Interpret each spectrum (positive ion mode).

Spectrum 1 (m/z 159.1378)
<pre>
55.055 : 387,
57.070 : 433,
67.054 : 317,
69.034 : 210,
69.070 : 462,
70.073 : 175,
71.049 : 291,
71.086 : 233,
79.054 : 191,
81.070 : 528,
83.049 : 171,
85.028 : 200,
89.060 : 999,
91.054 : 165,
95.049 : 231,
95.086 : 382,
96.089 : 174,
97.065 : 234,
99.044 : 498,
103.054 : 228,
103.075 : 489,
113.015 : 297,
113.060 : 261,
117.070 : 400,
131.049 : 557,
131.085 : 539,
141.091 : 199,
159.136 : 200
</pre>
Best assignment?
C9H19O2+; most likely C9H18O2 as [M+H]+. No structure assigned. Confidence 0.98. Retention 7 s.
Fragment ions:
  55.055 = C4H7+ loss of C5H12O2
  57.070 = C4H9+ loss of C5H10O2
  67.054 = C5H7+ loss of C4H12O2
  69.034 = C4H5O+ loss of C5H14O
  69.070 = C5H9+ loss of C4H10O2
  71.049 = C4H7O+ loss of C5H12O
  71.086 = C5H11+ loss of C4H8O2
  79.054 = C6H7+ loss of C3H12O2
  81.070 = C6H9+ loss of C3H10O2
  83.049 = C5H7O+ loss of C4H12O
  95.086 = C7H11+ loss of C2H8O2
  97.065 = C6H9O+ loss of C3H10O
  103.075 = C5H11O2+ loss of C4H8
  159.136 = precursor

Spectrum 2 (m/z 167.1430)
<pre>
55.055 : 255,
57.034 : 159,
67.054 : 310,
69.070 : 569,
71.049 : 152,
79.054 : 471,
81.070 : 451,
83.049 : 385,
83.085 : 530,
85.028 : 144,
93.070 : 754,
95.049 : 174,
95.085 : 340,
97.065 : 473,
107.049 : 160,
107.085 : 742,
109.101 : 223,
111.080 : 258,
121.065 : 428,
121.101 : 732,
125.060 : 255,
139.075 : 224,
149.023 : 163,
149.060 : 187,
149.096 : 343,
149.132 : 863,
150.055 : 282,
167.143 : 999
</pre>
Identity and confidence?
The ion is best explained as C11H19O+. Retention 9 s.
Fragment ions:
  55.055 = C4H7+ loss of C7H12O
  57.034 = C3H5O+ loss of C8H14
  67.054 = C5H7+ loss of C6H12O
  69.070 = C5H9+ loss of C6H10O
  71.049 = C4H7O+ loss of C7H12
  79.054 = C6H7+ loss of C5H12O
  81.070 = C6H9+ loss of C5H10O
  83.049 = C5H7O+ loss of C6H12
  83.085 = C6H11+ loss of C5H8O
  93.070 = C7H9+ loss of C4H10O
  95.049 = C6H7O+ loss of C5H12
  95.085 = C7H11+ loss of C4H8O
  97.065 = C6H9O+ loss of C5H10
  107.085 = C8H11+ loss of C3H8O
  109.101 = C8H13+ loss of C3H6O
  111.080 = C7H11O+ loss of C4H8
  121.101 = C9H13+ loss of C2H6O
  149.132 = C11H17+ loss of H2O
  167.143 = precursor

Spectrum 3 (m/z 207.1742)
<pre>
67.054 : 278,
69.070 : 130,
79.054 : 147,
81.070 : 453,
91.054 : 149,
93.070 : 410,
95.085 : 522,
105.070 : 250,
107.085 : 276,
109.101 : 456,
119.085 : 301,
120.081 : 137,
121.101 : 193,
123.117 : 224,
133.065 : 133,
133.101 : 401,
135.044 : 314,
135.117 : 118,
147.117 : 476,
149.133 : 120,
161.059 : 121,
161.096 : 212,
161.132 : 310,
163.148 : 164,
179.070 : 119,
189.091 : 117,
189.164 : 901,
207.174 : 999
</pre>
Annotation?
Formula only (level 4): ion C14H23O+; adduct uncertain. Retention 10 s.
Fragment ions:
  67.054 = C5H7+ loss of C9H16O
  69.070 = C5H9+ loss of C9H14O
  79.054 = C6H7+ loss of C8H16O
  81.070 = C6H9+ loss of C8H14O
  91.054 = C7H7+ loss of C7H16O
  93.070 = C7H9+ loss of C7H14O
  95.085 = C7H11+ loss of C7H12O
  105.070 = C8H9+ loss of C6H14O
  107.085 = C8H11+ loss of C6H12O
  109.101 = C8H13+ loss of C6H10O
  119.085 = C9H11+ loss of C5H12O
  121.101 = C9H13+ loss of C5H10O
  123.117 = C9H15+ loss of C5H8O
  133.101 = C10H13+ loss of C4H10O
  135.117 = C10H15+ loss of C4H8O
  147.117 = C11H15+ loss of C3H8O
  149.133 = C11H17+ loss of C3H6O
  161.132 = C12H17+ loss of C2H6O
  163.148 = C12H19+ loss of C2H4O
  189.164 = C14H21+ loss of H2O
  207.174 = precursor

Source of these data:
MS platform: Q Exactive
Study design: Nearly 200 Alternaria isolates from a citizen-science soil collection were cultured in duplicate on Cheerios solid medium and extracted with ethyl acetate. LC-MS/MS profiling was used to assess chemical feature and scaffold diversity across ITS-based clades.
Run type: blank
Method: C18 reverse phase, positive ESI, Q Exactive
Study: Chemical and Genetic Fungal Diversity
